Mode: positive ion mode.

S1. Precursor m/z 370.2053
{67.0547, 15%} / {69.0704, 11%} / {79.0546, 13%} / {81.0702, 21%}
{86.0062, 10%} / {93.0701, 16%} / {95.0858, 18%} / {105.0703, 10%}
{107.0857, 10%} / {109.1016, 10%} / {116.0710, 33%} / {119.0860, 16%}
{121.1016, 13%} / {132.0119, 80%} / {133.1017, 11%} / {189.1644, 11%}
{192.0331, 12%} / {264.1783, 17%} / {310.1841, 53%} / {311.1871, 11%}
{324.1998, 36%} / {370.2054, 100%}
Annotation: Likely formula C19H31NO4S ([M+H]+, ion C19H32NO4S+). Likely class: Carboxylic acids and derivatives. Retention time: 257 s.
Annotated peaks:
67.0547 C5H7+
69.0704 C5H9+
79.0546 C6H7+
81.0702 C6H9+
86.0062 C3H4NS+
93.0701 C7H9+
95.0858 C7H11+
105.0703 C8H9+
107.0857 C8H11+
109.1016 C8H13+
116.0710 C5H10NO2+
119.0860 C9H11+
121.1016 C9H13+
132.0119 C4H6NO2S+
133.1017 C10H13+
189.1644 C14H21+ loss of C5H11NO4S
192.0331 C6H10NO4S+ loss of C13H22
264.1783 C16H26NS+ loss of C3H6O4
310.1841 C17H28NO2S+ loss of C2H4O2
324.1998 C18H30NO2S+ loss of CH2O2
370.2054 C19H32NO4S+ precursor

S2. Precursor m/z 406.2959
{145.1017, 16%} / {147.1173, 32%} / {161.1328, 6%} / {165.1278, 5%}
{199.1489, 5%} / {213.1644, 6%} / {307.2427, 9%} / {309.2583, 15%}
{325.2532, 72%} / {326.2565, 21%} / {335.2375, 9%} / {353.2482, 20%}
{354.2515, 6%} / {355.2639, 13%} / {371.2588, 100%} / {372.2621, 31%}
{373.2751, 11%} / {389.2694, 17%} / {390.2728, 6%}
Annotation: Composition C24H40NO4+; not identified further. Likely class: Steroids and steroid derivatives. Retention time: 285 s.
Annotated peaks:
145.1017 C11H13+
147.1173 C11H15+
161.1328 C12H17+
165.1278 C11H17O+
199.1489 C15H19+
213.1644 C16H21+ loss of C8H19NO4
307.2427 C23H31+ loss of CH9NO4
309.2583 C23H33+ loss of CH7NO4
325.2532 C23H33O+ loss of CH7NO3
335.2375 C24H31O+ loss of H9NO3
353.2482 C24H33O2+ loss of 2 H2O + NH3
371.2588 C24H35O3+ loss of H2O + NH3
389.2694 C24H37O4+ loss of NH3

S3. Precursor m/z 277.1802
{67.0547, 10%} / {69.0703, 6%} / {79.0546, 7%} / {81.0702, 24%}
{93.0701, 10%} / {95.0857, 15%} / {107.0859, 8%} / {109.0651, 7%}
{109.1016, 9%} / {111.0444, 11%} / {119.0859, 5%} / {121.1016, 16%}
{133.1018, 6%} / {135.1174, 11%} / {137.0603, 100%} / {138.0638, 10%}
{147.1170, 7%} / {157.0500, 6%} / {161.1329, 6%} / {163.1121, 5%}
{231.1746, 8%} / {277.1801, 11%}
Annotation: Composition C17H25O3+; not identified further. Retention time: 263 s.
Annotated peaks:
67.0547 C5H7+
69.0703 C5H9+
79.0546 C6H7+ loss of C11H18O3
81.0702 C6H9+ loss of C11H16O3
93.0701 C7H9+ loss of C10H16O3
95.0857 C7H11+ loss of C10H14O3
107.0859 C8H11+ loss of C9H14O3
109.0651 C7H9O+ loss of C10H16O2
109.1016 C8H13+ loss of C9H12O3
111.0444 C6H7O2+ loss of C11H18O
119.0859 C9H11+ loss of C8H14O3
121.1016 C9H13+ loss of C8H12O3
133.1018 C10H13+ loss of C7H12O3
135.1174 C10H15+ loss of C7H10O3
137.0603 C8H9O2+ loss of C9H16O
147.1170 C11H15+ loss of C6H10O3
161.1329 C12H17+ loss of C5H8O3
163.1121 C11H15O+ loss of C6H10O2
231.1746 C16H23O+ loss of CH2O2
277.1801 C17H25O3+ precursor

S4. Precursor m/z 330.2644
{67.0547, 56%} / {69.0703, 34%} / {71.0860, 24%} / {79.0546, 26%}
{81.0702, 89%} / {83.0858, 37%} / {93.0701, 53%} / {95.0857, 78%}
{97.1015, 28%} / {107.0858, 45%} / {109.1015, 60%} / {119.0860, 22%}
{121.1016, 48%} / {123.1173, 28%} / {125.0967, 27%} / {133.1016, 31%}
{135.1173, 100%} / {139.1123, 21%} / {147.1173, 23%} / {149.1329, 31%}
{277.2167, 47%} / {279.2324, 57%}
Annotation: Composition C18H36NO4+; not identified further. Retention time: 291 s.
Annotated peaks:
67.0547 C5H7+
69.0703 C5H9+
71.0860 C5H11+
79.0546 C6H7+
81.0702 C6H9+
83.0858 C6H11+
93.0701 C7H9+
95.0857 C7H11+
97.1015 C7H13+
107.0858 C8H11+
109.1015 C8H13+
119.0860 C9H11+
121.1016 C9H13+
123.1173 C9H15+
125.0967 C8H13O+
133.1016 C10H13+ loss of C8H23NO4
135.1173 C10H15+ loss of C8H21NO4
139.1123 C9H15O+ loss of C9H21NO3
147.1173 C11H15+ loss of C7H21NO4
149.1329 C11H17+ loss of C7H19NO4
277.2167 C18H29O2+ loss of 2 H2O + NH3

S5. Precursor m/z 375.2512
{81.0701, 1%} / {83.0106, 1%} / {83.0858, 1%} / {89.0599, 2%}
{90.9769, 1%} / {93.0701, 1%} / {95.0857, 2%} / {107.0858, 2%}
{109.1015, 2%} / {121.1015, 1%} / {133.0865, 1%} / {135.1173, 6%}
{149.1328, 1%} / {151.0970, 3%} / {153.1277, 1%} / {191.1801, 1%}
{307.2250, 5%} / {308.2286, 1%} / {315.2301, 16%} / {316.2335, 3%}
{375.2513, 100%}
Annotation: Likely formula C21H36O4 ([M+Na]+, ion C21H36NaO4+). Retention time: 286 s.
Annotated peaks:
81.0701 C6H9+
83.0106 C2H4NaO2+
83.0858 C6H11+
93.0701 C7H9+
95.0857 C7H11+
107.0858 C8H11+
109.1015 C8H13+
121.1015 C9H13+
135.1173 C10H15+
149.1328 C11H17+
151.0970 C6H15O4+
153.1277 C10H17O+
191.1801 C14H23+ loss of C7H13NaO4
307.2250 C17H32NaO3+ loss of C4H4O
315.2301 C19H32NaO2+ loss of C2H4O2
375.2513 C21H36NaO4+ precursor

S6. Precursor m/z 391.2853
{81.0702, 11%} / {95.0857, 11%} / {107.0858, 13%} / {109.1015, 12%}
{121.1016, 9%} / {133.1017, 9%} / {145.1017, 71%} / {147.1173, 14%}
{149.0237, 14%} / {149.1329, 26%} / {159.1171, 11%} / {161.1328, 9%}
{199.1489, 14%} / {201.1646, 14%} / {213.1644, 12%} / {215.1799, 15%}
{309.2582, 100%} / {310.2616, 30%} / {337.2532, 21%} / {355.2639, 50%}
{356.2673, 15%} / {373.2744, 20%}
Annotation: Neutral formula C24H38O4 ([M+H]+); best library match 12-Ketolithocholic acid, SMILES CC(CCC(=O)O)C1CCC2C3CCC4CC(O)CCC4(C)C3CC(=O)C12C. Belongs to Lipids and lipid-like molecules / Steroids and steroid derivatives. Retention time: 277 s.
Annotated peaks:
81.0702 C6H9+
95.0857 C7H11+
107.0858 C8H11+
109.1015 C8H13+
121.1016 C9H13+
133.1017 C10H13+
145.1017 C11H13+
147.1173 C11H15+
149.1329 C11H17+
159.1171 C12H15+
161.1328 C12H17+
199.1489 C15H19+ loss of C9H20O4
201.1646 C15H21+ loss of C9H18O4
213.1644 C16H21+ loss of C8H18O4
215.1799 C16H23+ loss of C8H16O4
309.2582 C23H33+ loss of CH6O4
337.2532 C24H33O+ loss of 3 H2O
355.2639 C24H35O2+ loss of 2 H2O
373.2744 C24H37O3+ loss of H2O

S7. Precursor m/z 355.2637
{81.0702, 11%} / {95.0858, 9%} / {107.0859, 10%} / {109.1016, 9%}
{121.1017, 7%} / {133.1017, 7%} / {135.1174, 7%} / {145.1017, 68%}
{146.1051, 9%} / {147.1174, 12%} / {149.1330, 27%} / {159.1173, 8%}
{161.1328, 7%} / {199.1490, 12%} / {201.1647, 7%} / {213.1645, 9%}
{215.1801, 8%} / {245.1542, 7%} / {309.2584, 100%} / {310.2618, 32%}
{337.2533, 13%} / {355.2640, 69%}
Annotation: Composition C24H35O2+; not identified further. Likely class: Steroids and steroid derivatives. May be an in-source fragment. Retention time: 278 s.
Annotated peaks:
81.0702 C6H9+
95.0858 C7H11+
107.0859 C8H11+
109.1016 C8H13+
121.1017 C9H13+
133.1017 C10H13+
135.1174 C10H15+
145.1017 C11H13+
147.1174 C11H15+
149.1330 C11H17+
159.1173 C12H15+ loss of C12H20O2
161.1328 C12H17+ loss of C12H18O2
199.1490 C15H19+ loss of C9H16O2
201.1647 C15H21+ loss of C9H14O2
213.1645 C16H21+ loss of C8H14O2
215.1801 C16H23+ loss of C8H12O2
245.1542 C16H21O2+ loss of C8H14
309.2584 C23H33+ loss of CH2O2
337.2533 C24H33O+ loss of H2O
355.2640 C24H35O2+ precursor

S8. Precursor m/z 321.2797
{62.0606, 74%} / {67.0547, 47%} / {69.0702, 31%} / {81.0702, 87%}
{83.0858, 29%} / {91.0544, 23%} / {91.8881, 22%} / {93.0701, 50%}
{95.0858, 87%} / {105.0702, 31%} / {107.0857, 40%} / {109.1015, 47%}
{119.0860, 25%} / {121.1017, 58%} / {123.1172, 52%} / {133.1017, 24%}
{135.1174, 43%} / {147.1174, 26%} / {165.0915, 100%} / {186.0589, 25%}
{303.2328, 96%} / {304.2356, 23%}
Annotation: Likely formula C21H36O2 ([M+H]+, ion C21H37O2+). Retention time: 284 s.
Possible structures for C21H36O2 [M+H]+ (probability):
pregnanediol, CC(O)C1CCC2C3CCC4CC(O)CCC4(C)C3CCC12C 0.48
bolasterone m, CC1CC2CC(O)CCC2(C)C2CCC3(C)C(CCC3(C)O)C12 0.06
CC1(CO)CC23CCC4C(C)(CO)CCCC4(C)C2CCC1C3 0.05
other 0.41
Annotated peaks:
67.0547 C5H7+
69.0702 C5H9+
81.0702 C6H9+
83.0858 C6H11+
91.0544 C7H7+
93.0701 C7H9+
95.0858 C7H11+
105.0702 C8H9+
107.0857 C8H11+
109.1015 C8H13+
119.0860 C9H11+
121.1017 C9H13+
123.1172 C9H15+ loss of C12H22O2
133.1017 C10H13+ loss of C11H24O2
135.1174 C10H15+ loss of C11H22O2
147.1174 C11H15+ loss of C10H22O2
165.0915 C10H13O2+ loss of C11H24

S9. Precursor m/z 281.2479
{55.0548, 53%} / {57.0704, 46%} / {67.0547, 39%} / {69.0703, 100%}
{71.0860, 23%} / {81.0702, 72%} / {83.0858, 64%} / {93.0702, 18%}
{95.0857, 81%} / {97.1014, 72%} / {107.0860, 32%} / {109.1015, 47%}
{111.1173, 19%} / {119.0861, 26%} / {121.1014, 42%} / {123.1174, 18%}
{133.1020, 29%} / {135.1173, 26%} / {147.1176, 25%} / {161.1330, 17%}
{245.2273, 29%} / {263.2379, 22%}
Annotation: Composition C18H33O2+; not identified further. Likely class: Fatty Acyls. Retention time: 293 s.
Annotated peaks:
55.0548 C4H7+
57.0704 C4H9+
67.0547 C5H7+
69.0703 C5H9+
71.0860 C5H11+
81.0702 C6H9+
83.0858 C6H11+ loss of C12H22O2
93.0702 C7H9+ loss of C11H24O2
95.0857 C7H11+ loss of C11H22O2
97.1014 C7H13+ loss of C11H20O2
107.0860 C8H11+ loss of C10H22O2
109.1015 C8H13+ loss of C10H20O2
111.1173 C8H15+ loss of C10H18O2
119.0861 C9H11+ loss of C9H22O2
121.1014 C9H13+ loss of C9H20O2
123.1174 C9H15+ loss of C9H18O2
133.1020 C10H13+ loss of C8H20O2
135.1173 C10H15+ loss of C8H18O2
147.1176 C11H15+ loss of C7H18O2
245.2273 C18H29+ loss of 2 H2O
263.2379 C18H31O+ loss of H2O

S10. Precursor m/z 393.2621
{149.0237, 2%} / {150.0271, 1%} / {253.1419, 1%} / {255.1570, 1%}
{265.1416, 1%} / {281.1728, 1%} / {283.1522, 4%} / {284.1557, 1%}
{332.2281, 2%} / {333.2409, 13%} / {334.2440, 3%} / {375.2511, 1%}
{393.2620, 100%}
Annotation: Likely formula C21H38O5 ([M+Na]+, ion C21H38NaO5+). Likely class: Fatty Acyls. Retention time: 257 s.
Possible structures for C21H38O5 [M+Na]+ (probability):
1,4r-diacetoxy-2r-hydroxy-n-heptadeca-16-ene, C=CCCCCCCCCCCCC(CC(O)COC(C)=O)OC(C)=O 0.06
[(2R,4R)-2-acetyloxy-1-hydroxyheptadec-16-en-4-yl] acetate, C=CCCCCCCCCCCCC(CC(CO)OC(C)=O)OC(C)=O 0.05
1,2r-diacetoxy-4r-hydroxy-n-heptadeca-16-ene, C=CCCCCCCCCCCCC(O)CC(COC(C)=O)OC(C)=O 0.05
other 0.84
Annotated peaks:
253.1419 C12H22NaO4+ loss of C9H16O
255.1570 C12H24NaO4+ loss of C9H14O
265.1416 C13H22NaO4+ loss of C8H16O
281.1728 C14H26NaO4+ loss of C7H12O
283.1522 C13H24NaO5+ loss of C8H14
333.2409 C19H34NaO3+ loss of C2H4O2
375.2511 C21H36NaO4+ loss of H2O
393.2620 C21H38NaO5+ precursor

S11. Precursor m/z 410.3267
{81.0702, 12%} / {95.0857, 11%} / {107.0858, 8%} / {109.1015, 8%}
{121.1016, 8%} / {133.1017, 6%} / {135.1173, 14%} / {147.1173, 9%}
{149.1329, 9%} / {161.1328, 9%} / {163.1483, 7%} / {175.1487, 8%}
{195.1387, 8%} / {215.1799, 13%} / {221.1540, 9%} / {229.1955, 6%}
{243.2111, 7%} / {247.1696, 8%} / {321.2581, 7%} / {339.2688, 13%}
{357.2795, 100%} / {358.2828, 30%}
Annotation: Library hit: Deoxycholic acid; C24H40O4; [M+NH4]+; CC(CCC(=O)O)C1CCC2C3CCC4CC(O)CCC4(C)C3CC(O)C12C. Could also be ChenoDeoxyCholic acid (CC(CCC(=O)O)C1CCC2C3C(O)CC4CC(O)CCC4(C)C3CCC12C). Belongs to Lipids and lipid-like molecules / Steroids and steroid derivatives. Retention time: 293 s.
Annotated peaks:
81.0702 C6H9+
95.0857 C7H11+
107.0858 C8H11+
109.1015 C8H13+
121.1016 C9H13+
133.1017 C10H13+
135.1173 C10H15+
147.1173 C11H15+
149.1329 C11H17+
161.1328 C12H17+
163.1483 C12H19+
175.1487 C13H19+
195.1387 C12H19O2+
215.1799 C16H23+ loss of C8H21NO4
221.1540 C14H21O2+ loss of C10H23NO2
321.2581 C24H33+ loss of H11NO4
339.2688 C24H35O+ loss of H9NO3
357.2795 C24H37O2+ loss of 2 H2O + NH3

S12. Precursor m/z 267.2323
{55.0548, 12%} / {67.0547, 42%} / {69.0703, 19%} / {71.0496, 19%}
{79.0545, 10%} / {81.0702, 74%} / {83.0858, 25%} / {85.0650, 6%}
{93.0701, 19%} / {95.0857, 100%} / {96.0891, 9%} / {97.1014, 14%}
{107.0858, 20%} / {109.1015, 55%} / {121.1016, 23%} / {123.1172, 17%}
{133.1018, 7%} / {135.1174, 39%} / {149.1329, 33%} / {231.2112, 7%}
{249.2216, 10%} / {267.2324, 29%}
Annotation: Composition C17H31O2+; not identified further. Retention time: 286 s.
Annotated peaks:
55.0548 C4H7+
67.0547 C5H7+
69.0703 C5H9+ loss of C12H22O2
71.0496 C4H7O+ loss of C13H24O
79.0545 C6H7+ loss of C11H24O2
81.0702 C6H9+ loss of C11H22O2
83.0858 C6H11+ loss of C11H20O2
85.0650 C5H9O+ loss of C12H22O
93.0701 C7H9+ loss of C10H22O2
95.0857 C7H11+ loss of C10H20O2
97.1014 C7H13+ loss of C10H18O2
107.0858 C8H11+ loss of C9H20O2
109.1015 C8H13+ loss of C9H18O2
121.1016 C9H13+ loss of C8H18O2
123.1172 C9H15+ loss of C8H16O2
133.1018 C10H13+ loss of C7H18O2
135.1174 C10H15+ loss of C7H16O2
149.1329 C11H17+ loss of C6H14O2
231.2112 C17H27+ loss of 2 H2O
249.2216 C17H29O+ loss of H2O
267.2324 C17H31O2+ precursor

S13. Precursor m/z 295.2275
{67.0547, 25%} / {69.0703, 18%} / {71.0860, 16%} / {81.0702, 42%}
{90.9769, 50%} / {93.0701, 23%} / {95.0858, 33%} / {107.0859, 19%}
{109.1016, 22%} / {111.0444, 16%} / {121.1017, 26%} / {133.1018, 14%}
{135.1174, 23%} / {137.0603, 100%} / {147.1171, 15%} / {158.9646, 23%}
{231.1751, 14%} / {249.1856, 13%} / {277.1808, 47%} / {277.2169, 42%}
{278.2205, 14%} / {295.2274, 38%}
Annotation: Composition C18H31O3+; not identified further. Retention time: 264 s.
Annotated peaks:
67.0547 C5H7+
69.0703 C5H9+
71.0860 C5H11+
81.0702 C6H9+
93.0701 C7H9+
95.0858 C7H11+
107.0859 C8H11+ loss of C10H20O3
109.1016 C8H13+ loss of C10H18O3
111.0444 C6H7O2+ loss of C12H24O
121.1017 C9H13+ loss of C9H18O3
133.1018 C10H13+ loss of C8H18O3
135.1174 C10H15+ loss of C8H16O3
137.0603 C8H9O2+ loss of C10H22O
147.1171 C11H15+ loss of C7H16O3
231.1751 C16H23O+ loss of C2H8O2
249.1856 C16H25O2+ loss of C2H6O
277.2169 C18H29O2+ loss of H2O
295.2274 C18H31O3+ precursor

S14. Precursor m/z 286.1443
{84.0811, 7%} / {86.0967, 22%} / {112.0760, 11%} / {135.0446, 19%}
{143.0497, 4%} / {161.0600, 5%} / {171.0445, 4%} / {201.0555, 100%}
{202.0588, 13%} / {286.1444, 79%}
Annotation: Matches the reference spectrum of Piperine. Formula C17H19NO3, ion [M+H]+, structure c1cc(C=CC=CC(=O)N2CCCCC2)cc2c1OCO2. Belongs to Alkaloids and derivatives. Retention time: 275 s.
Annotated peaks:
84.0811 C5H10N+ tetrahydropyridinium (piperidine type)
86.0967 C5H12N+
112.0760 C6H10NO+ loss of C11H10O2
135.0446 C8H7O2+ loss of C9H13NO
143.0497 C10H7O+ loss of C7H13NO2
171.0445 C11H7O2+ loss of C6H13NO
201.0555 C12H9O3+ loss of C5H11N
286.1444 C17H20NO3+ precursor

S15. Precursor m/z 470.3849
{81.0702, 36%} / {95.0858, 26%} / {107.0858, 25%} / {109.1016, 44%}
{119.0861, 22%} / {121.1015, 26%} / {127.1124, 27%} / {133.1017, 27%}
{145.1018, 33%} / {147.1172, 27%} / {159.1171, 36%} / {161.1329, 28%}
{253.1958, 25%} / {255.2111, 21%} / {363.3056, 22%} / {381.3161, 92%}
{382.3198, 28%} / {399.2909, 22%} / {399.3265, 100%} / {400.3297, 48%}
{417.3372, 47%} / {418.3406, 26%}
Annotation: Likely formula C27H48O5 ([M+NH4]+, ion C27H52NO5+). Likely class: Steroids and steroid derivatives. Retention time: 257 s.
Possible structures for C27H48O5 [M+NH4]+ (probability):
5beta-Bufol, CC(CCCC(C)(O)CO)C1CCC2C3C(O)CC4CC(O)CCC4(C)C3CC(O)C12C 0.14
5b-Cholestane-3a,7a,12a,24,25-pentol, CC(CCC(O)C(C)(C)O)C1CCC2C3C(O)CC4CC(O)CCC4(C)C3CC(O)C12C 0.08
5b-Cholestane-3a,7a,12a,23R,25-pentol, CC(CC(O)CC(C)(C)O)C1CCC2C3C(O)CC4CC(O)CCC4(C)C3CC(O)C12C 0.05
5beta-cholestane-3alpha,7alpha,12alpha,24,26-pentol, CC(CO)C(O)CCC(C)C1CCC2C3C(O)CC4CC(O)CCC4(C)C3CC(O)C12C 0.04
other 0.69
Annotated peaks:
81.0702 C6H9+
95.0858 C7H11+
107.0858 C8H11+
109.1016 C8H13+
119.0861 C9H11+
121.1015 C9H13+
127.1124 C8H15O+
133.1017 C10H13+
145.1018 C11H13+
147.1172 C11H15+
159.1171 C12H15+
161.1329 C12H17+
253.1958 C19H25+
255.2111 C19H27+
381.3161 C27H41O+ loss of H11NO4
399.3265 C27H43O2+ loss of H9NO3
417.3372 C27H45O3+ loss of 2 H2O + NH3

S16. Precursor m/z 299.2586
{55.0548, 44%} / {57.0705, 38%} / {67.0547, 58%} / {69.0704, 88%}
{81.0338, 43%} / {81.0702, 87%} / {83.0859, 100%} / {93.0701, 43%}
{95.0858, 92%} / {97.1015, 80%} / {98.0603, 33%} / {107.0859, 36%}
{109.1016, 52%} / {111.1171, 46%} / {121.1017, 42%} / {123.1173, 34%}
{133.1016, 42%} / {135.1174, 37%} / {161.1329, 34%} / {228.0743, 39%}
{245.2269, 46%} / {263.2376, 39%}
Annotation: Composition C18H35O3+; not identified further. Retention time: 277 s.
Annotated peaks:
55.0548 C4H7+
57.0705 C4H9+
67.0547 C5H7+
69.0704 C5H9+
81.0338 C5H5O+
81.0702 C6H9+
83.0859 C6H11+
93.0701 C7H9+
95.0858 C7H11+
97.1015 C7H13+
107.0859 C8H11+ loss of C10H24O3
109.1016 C8H13+ loss of C10H22O3
111.1171 C8H15+ loss of C10H20O3
121.1017 C9H13+ loss of C9H22O3
123.1173 C9H15+ loss of C9H20O3
133.1016 C10H13+ loss of C8H22O3
135.1174 C10H15+ loss of C8H20O3
161.1329 C12H17+ loss of C6H18O3
245.2269 C18H29+ loss of 3 H2O
263.2376 C18H31O+ loss of 2 H2O

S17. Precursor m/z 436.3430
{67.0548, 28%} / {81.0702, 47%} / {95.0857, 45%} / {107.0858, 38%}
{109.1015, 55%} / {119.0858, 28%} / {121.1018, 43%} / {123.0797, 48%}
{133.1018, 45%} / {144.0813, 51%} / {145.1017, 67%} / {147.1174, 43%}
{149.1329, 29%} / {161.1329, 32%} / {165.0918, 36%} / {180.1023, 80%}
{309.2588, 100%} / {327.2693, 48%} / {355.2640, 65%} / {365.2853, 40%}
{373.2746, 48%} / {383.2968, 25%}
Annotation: Composition C26H46NO4+; not identified further. Retention time: 279 s.
Annotated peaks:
67.0548 C5H7+
81.0702 C6H9+
95.0857 C7H11+
107.0858 C8H11+
109.1015 C8H13+
119.0858 C9H11+
121.1018 C9H13+
133.1018 C10H13+
145.1017 C11H13+
147.1174 C11H15+
149.1329 C11H17+
161.1329 C12H17+
165.0918 C10H13O2+
180.1023 C10H14NO2+
309.2588 C23H33+ loss of C3H13NO4
327.2693 C23H35O+ loss of C3H11NO3
355.2640 C24H35O2+ loss of C2H11NO2
365.2853 C26H37O+ loss of H9NO3
373.2746 C24H37O3+ loss of C2H9NO
383.2968 C26H39O2+ loss of 2 H2O + NH3

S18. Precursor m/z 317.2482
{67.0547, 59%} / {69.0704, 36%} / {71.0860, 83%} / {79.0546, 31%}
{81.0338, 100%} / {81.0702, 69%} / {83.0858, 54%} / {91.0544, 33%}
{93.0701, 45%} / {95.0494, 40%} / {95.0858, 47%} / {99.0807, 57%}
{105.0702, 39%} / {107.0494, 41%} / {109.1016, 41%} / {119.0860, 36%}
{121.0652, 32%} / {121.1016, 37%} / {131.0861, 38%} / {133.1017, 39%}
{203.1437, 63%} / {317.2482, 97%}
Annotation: Composition C21H33O2+; not identified further. Retention time: 265 s.
Annotated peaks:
67.0547 C5H7+
69.0704 C5H9+
71.0860 C5H11+
79.0546 C6H7+
81.0338 C5H5O+
81.0702 C6H9+
83.0858 C6H11+
91.0544 C7H7+
93.0701 C7H9+
95.0494 C6H7O+
95.0858 C7H11+
99.0807 C6H11O+
105.0702 C8H9+
107.0494 C7H7O+
109.1016 C8H13+
119.0860 C9H11+ loss of C12H22O2
121.0652 C8H9O+ loss of C13H24O
121.1016 C9H13+ loss of C12H20O2
131.0861 C10H11+ loss of C11H22O2
133.1017 C10H13+ loss of C11H20O2
203.1437 C14H19O+ loss of C7H14O
317.2482 C21H33O2+ precursor

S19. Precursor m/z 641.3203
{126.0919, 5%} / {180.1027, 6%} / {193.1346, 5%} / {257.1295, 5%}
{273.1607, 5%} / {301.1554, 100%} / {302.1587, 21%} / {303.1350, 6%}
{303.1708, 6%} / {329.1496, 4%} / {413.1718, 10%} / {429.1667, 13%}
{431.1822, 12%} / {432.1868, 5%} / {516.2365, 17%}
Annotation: No confident match or formula. Retention time: 255 s.

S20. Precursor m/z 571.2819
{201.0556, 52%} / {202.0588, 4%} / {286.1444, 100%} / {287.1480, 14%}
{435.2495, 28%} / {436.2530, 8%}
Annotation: Composition C34H39N2O6+; not identified further. Likely class: Benzodioxoles. Retention time: 278 s.
Annotated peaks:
201.0556 C12H9O3+
286.1444 C17H20NO3+

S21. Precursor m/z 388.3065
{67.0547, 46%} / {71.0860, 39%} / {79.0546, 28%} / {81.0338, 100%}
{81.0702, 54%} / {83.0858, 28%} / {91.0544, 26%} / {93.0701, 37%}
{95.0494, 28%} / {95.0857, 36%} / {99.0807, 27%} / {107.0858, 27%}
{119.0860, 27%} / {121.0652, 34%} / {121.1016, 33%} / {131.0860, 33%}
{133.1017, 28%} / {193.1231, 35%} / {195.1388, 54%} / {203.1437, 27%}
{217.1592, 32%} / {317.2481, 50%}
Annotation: Likely formula C21H38O5 ([M+NH4]+, ion C21H42NO5+). Likely class: Fatty Acyls. Retention time: 266 s.
Annotated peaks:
67.0547 C5H7+
71.0860 C5H11+
79.0546 C6H7+
81.0338 C5H5O+
81.0702 C6H9+
83.0858 C6H11+
91.0544 C7H7+
93.0701 C7H9+
95.0494 C6H7O+
95.0857 C7H11+
99.0807 C6H11O+
107.0858 C8H11+
119.0860 C9H11+
121.0652 C8H9O+
121.1016 C9H13+
131.0860 C10H11+
133.1017 C10H13+
193.1231 C12H17O2+ loss of C9H25NO3
195.1388 C12H19O2+ loss of C9H23NO3
203.1437 C14H19O+ loss of C7H23NO4
317.2481 C21H33O2+ loss of H9NO3

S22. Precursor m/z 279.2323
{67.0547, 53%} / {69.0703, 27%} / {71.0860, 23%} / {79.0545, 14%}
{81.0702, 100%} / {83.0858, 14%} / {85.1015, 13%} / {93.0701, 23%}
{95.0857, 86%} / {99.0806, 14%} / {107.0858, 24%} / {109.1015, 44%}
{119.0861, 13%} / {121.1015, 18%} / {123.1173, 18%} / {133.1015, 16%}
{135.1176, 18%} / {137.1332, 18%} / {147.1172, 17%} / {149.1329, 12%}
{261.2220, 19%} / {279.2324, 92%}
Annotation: Composition C18H31O2+; not identified further. Likely class: Fatty Acyls. Retention time: 289 s.
Annotated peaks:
67.0547 C5H7+
69.0703 C5H9+
71.0860 C5H11+
79.0545 C6H7+
81.0702 C6H9+ loss of C12H22O2
83.0858 C6H11+ loss of C12H20O2
85.1015 C6H13+ loss of C12H18O2
93.0701 C7H9+ loss of C11H22O2
95.0857 C7H11+ loss of C11H20O2
99.0806 C6H11O+ loss of C12H20O
107.0858 C8H11+ loss of C10H20O2
109.1015 C8H13+ loss of C10H18O2
119.0861 C9H11+ loss of C9H20O2
121.1015 C9H13+ loss of C9H18O2
123.1173 C9H15+ loss of C9H16O2
133.1015 C10H13+ loss of C8H18O2
135.1176 C10H15+ loss of C8H16O2
137.1332 C10H17+ loss of C8H14O2
147.1172 C11H15+ loss of C7H16O2
149.1329 C11H17+ loss of C7H14O2
261.2220 C18H29O+ loss of H2O
279.2324 C18H31O2+ precursor

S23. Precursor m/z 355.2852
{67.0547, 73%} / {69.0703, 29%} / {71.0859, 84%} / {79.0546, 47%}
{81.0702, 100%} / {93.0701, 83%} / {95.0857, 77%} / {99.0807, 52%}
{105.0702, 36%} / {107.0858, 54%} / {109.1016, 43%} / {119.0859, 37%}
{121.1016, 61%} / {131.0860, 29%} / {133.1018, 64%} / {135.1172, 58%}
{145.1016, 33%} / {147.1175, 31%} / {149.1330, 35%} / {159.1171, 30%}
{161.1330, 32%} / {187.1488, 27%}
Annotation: Likely formula C21H38O4 ([M+H]+, ion C21H39O4+). Retention time: 258 s.
Annotated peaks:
67.0547 C5H7+
69.0703 C5H9+
71.0859 C5H11+
79.0546 C6H7+
81.0702 C6H9+
93.0701 C7H9+
95.0857 C7H11+
99.0807 C6H11O+
105.0702 C8H9+
107.0858 C8H11+
109.1016 C8H13+
119.0859 C9H11+
121.1016 C9H13+
131.0860 C10H11+
133.1018 C10H13+
135.1172 C10H15+
145.1016 C11H13+
147.1175 C11H15+
149.1330 C11H17+
159.1171 C12H15+ loss of C9H24O4
161.1330 C12H17+ loss of C9H22O4
187.1488 C14H19+ loss of C7H20O4

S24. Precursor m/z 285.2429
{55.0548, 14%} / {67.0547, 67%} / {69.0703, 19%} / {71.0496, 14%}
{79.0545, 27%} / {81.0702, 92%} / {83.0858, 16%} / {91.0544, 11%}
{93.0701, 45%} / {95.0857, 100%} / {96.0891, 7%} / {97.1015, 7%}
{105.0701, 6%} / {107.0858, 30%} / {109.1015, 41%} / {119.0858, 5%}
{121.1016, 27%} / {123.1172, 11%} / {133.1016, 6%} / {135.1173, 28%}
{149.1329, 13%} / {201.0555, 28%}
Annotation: Composition C17H33O3+; not identified further. Retention time: 286 s.
Annotated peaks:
55.0548 C4H7+
67.0547 C5H7+
69.0703 C5H9+
71.0496 C4H7O+
79.0545 C6H7+
81.0702 C6H9+
83.0858 C6H11+
91.0544 C7H7+ loss of C10H26O3
93.0701 C7H9+ loss of C10H24O3
95.0857 C7H11+ loss of C10H22O3
97.1015 C7H13+ loss of C10H20O3
105.0701 C8H9+ loss of C9H24O3
107.0858 C8H11+ loss of C9H22O3
109.1015 C8H13+ loss of C9H20O3
119.0858 C9H11+ loss of C8H22O3
121.1016 C9H13+ loss of C8H20O3
123.1172 C9H15+ loss of C8H18O3
133.1016 C10H13+ loss of C7H20O3
135.1173 C10H15+ loss of C7H18O3
149.1329 C11H17+ loss of C6H16O3

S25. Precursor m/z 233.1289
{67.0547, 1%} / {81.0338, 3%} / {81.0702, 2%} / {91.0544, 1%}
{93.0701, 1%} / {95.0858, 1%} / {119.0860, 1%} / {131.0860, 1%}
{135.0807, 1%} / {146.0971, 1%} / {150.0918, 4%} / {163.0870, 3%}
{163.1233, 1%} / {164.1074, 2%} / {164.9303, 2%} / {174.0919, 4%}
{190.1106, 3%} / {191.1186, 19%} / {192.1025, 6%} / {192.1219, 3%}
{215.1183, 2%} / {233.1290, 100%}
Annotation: Composition C13H17N2O2+; not identified further. Retention time: 262 s.
Annotated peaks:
67.0547 C5H7+ loss of C8H10N2O2
81.0338 C5H5O+ loss of C8H12N2O
81.0702 C6H9+ loss of C7H8N2O2
91.0544 C7H7+ loss of C6H10N2O2
93.0701 C7H9+ loss of C6H8N2O2
95.0858 C7H11+ loss of C6H6N2O2
119.0860 C9H11+ loss of C4H6N2O2
131.0860 C10H11+ loss of C3H6N2O2
135.0807 C9H11O+ loss of C4H6N2O
146.0971 C10H12N+ loss of C3H5NO2
150.0918 C9H12NO+ loss of C4H5NO
163.0870 C9H11N2O+ loss of C4H6O
163.1233 C10H15N2+ loss of C3H2O2
164.1074 C10H14NO+ loss of C3H3NO
174.0919 C11H12NO+ loss of C2H5NO
190.1106 C11H14N2O+•
191.1186 C11H15N2O+ loss of C2H2O
192.1025 C11H14NO2+ loss of C2H3N
215.1183 C13H15N2O+ loss of H2O
233.1290 C13H17N2O2+ precursor

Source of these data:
Species: Homo sapiens
MS platform: Q Exactive
Material: feces
Treatment: omnivore diet
Method: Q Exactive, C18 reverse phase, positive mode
Extract: methanol-water (1:1)
Material form: lyophilized
Study: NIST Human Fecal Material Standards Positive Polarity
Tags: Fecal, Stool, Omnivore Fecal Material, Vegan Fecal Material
